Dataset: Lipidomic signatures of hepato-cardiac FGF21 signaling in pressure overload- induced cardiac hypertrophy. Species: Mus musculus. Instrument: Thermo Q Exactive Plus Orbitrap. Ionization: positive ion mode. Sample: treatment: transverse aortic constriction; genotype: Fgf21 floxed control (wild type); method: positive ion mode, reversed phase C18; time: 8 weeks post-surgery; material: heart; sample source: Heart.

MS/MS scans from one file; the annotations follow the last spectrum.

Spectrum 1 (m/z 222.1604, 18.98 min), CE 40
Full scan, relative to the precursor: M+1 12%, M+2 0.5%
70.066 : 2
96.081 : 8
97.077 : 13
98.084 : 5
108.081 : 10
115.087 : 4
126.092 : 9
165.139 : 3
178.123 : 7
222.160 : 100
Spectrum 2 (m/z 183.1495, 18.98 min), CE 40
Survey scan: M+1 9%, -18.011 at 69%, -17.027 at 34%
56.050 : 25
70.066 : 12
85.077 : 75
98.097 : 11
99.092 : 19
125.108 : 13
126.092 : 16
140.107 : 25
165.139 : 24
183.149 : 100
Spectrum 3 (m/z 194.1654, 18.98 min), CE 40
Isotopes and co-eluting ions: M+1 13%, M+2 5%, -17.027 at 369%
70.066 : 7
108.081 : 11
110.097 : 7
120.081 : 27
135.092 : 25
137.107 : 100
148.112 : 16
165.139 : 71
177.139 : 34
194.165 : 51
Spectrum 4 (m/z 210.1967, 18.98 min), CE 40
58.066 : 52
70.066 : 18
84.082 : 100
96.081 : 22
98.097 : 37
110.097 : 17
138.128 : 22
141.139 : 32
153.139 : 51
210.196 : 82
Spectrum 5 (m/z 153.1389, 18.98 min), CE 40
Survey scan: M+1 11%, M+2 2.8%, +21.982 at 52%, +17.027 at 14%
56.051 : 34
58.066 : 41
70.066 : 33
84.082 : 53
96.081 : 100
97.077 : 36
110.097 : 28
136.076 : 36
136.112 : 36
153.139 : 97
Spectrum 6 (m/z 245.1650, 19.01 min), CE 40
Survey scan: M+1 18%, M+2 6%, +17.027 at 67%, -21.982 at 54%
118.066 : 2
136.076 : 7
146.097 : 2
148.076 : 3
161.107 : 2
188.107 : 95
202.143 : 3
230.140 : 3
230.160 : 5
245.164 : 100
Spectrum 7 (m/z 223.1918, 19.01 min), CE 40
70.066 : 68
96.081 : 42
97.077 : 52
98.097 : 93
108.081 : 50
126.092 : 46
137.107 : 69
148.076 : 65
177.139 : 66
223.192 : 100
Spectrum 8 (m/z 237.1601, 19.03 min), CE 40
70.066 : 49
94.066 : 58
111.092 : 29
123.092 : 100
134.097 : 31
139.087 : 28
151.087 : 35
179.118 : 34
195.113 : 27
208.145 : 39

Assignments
1 (222.1604): Tentative composition C12H20N3O+.
Fragment ions: 70.066: C4H8N+; 96.081: C6H10N+; 97.077: C5H9N2+; 108.081: C7H10N+; 115.087: C5H11N2O+; 126.092: C7H12NO+ (C5H8N2 lost); 165.139: C10H17N2+ (C2H3NO lost); 178.123: C11H16NO+ (CH4N2 lost); 222.160: precursor
2 (183.1495): Ion formula C10H19N2O+; adduct and structure open. Confidence 0.95.
Fragment ions: 56.050: C3H6N+; 70.066: C4H8N+; 85.077: C4H9N2+ (C6H10O lost); 98.097: C6H12N+ (C4H7NO lost); 99.092: C5H11N2+ (C5H8O lost); 125.108: C7H13N2+ (C3H6O lost); 126.092: C7H12NO+ (C3H7N lost); 140.107: C8H14NO+ (C2H5N lost); 165.139: C10H17N2+ (H2O lost); 183.149: precursor
3 (194.1654): Ion formula C11H20N3+; adduct and structure open. Confidence 0.99.
Fragment ions: 70.066: C4H8N+; 108.081: C7H10N+ (C4H10N2 lost); 110.097: C7H12N+ (C4H8N2 lost); 137.107: C8H13N2+ (C3H7N lost); 148.112: C10H14N+ (CH6N2 lost); 165.139: C10H17N2+ (CH3N lost); 177.139: C11H17N2+ (NH3 lost); 194.165: precursor
4 (210.1967): Ion formula C12H24N3+; adduct and structure open.
Fragment ions: 58.066: C3H8N+; 70.066: C4H8N+; 84.082: C5H10N+; 96.081: C6H10N+; 98.097: C6H12N+; 110.097: C7H12N+; 138.128: C9H16N+ (C3H8N2 lost); 141.139: C8H17N2+ (C4H7N lost); 153.139: C9H17N2+ (C3H7N lost); 210.196: precursor
5 (153.1389): Ion formula C9H17N2+; adduct and structure open. Confidence 0.99.
Fragment ions: 56.051: C3H6N+ (C6H11N lost); 58.066: C3H8N+ (C6H9N lost); 70.066: C4H8N+ (C5H9N lost); 84.082: C5H10N+ (C4H7N lost); 96.081: C6H10N+ (C3H7N lost); 97.077: C5H9N2+ (C4H8 lost); 110.097: C7H12N+ (C2H5N lost); 136.112: C9H14N+ (NH3 lost); 153.139: precursor
6 (245.1650): Unknown.
7 (223.1918): Ion formula C12H23N4+; adduct and structure open. Another ion of the same compound would help confirm this. Confidence 0.95.
Fragment ions: 70.066: C4H8N+; 96.081: C6H10N+; 97.077: C5H9N2+; 98.097: C6H12N+; 108.081: C7H10N+; 137.107: C8H13N2+ (C4H10N2 lost); 177.139: C11H17N2+ (CH6N2 lost); 223.192: precursor
8 (237.1601): Ion formula C13H21N2O2+; adduct and structure open. Another ion of the same compound would help confirm this. Confidence 0.90.
Fragment ions: 70.066: C4H8N+; 94.066: C6H8N+; 111.092: C6H11N2+; 123.092: C7H11N2+; 139.087: C7H11N2O+ (C6H10O lost); 151.087: C8H11N2O+ (C5H10O lost); 179.118: C10H15N2O+ (C3H6O lost)
